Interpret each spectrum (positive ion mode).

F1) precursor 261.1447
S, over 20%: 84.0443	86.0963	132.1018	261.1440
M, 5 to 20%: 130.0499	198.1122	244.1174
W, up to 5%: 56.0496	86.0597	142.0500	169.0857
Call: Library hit: gamma-Glutamylleucine; C11H20N2O5; [M+H]+; CC(C)CC(NC(=O)CCC(N)C(=O)O)C(=O)O. Stereochemistry is not determined. (Carboxylic acids and derivatives). Eluted at 206 s.

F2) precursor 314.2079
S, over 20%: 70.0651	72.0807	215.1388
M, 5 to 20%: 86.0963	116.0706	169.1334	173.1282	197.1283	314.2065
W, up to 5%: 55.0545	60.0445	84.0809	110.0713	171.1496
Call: Likely formula C15H27N3O4 ([M+H]+, ion C15H28N3O4+). Class: Carboxylic acids and derivatives. Estimated probability 0.99. Eluted at 207 s.
Candidates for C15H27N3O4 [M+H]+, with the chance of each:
  Val-Pro-Val, CC(C)C(N)C(=O)N1CCCC1C(=O)NC(C(=O)O)C(C)C (0.22)
  Pro-Val-Val, CC(C)C(NC(=O)C(NC(=O)C1CCCN1)C(C)C)C(=O)O (0.08)
  Val-Val-Pro, CC(C)C(N)C(=O)NC(C(=O)N1CCCC1C(=O)O)C(C)C (0.06)
  something else (0.64)

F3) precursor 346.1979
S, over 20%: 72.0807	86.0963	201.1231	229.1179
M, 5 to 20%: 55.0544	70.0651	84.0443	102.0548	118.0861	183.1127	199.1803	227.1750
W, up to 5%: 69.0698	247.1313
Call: Likely formula C15H27N3O6 ([M+H]+, ion C15H28N3O6+). Estimated probability 0.98. Eluted at 207 s.

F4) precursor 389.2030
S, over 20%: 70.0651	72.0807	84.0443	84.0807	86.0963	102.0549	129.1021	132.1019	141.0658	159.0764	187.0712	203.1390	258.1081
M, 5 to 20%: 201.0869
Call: Likely formula C16H28N4O7 ([M+H]+, ion C16H29N4O7+). Estimated probability 0.98. Eluted at 207 s.

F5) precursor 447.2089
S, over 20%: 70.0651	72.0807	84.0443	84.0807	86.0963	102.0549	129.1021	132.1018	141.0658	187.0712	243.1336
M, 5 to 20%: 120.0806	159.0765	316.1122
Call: Likely formula C18H30N4O9 ([M+H]+, ion C18H31N4O9+). Class: Polypeptides. Estimated probability 0.93. Eluted at 208 s.

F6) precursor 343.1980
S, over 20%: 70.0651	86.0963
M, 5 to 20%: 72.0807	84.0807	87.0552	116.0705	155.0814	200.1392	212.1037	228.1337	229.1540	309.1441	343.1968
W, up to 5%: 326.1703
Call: Likely formula C15H26N4O5 ([M+H]+, ion C15H27N4O5+). Class: Carboxylic acids and derivatives. Estimated probability 1.00. Eluted at 209 s.
Candidates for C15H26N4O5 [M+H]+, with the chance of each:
  Asn-Ile-Pro, CCC(C)C(NC(=O)C(N)CC(N)=O)C(=O)N1CCCC1C(=O)O (0.12)
  Asn-Leu-Pro, CC(C)CC(NC(=O)C(N)CC(N)=O)C(=O)N1CCCC1C(=O)O (0.05)
  something else (0.83)

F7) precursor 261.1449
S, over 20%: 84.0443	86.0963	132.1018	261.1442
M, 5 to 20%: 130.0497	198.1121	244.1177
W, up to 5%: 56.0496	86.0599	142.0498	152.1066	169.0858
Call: Level 2: gamma-Glutamylleucine | C11H20N2O5 | [M+H]+ | OC(=O)C(CC(C)C)NC(=O)CCC(N)C(=O)O No standard was run, so an isomer is possible. Compound class: Carboxylic acids and derivatives. Eluted at 209 s.

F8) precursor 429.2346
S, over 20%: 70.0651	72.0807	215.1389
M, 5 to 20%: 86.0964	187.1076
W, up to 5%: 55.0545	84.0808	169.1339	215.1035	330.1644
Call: Likely formula C19H32N4O7 ([M+H]+, ion C19H33N4O7+). Class: Polypeptides. Estimated probability 1.00. Eluted at 210 s.
Candidates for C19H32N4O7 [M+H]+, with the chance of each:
  CC(C)C(N)C(=O)NC(CC(=O)O)C(=O)N1CCCC1C(=O)NC(C(=O)O)C(C)C (in silico) (0.22)
  something else (0.78)

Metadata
Organism or sample type: Mus musculus
Mass spectrometer: Q Exactive
Data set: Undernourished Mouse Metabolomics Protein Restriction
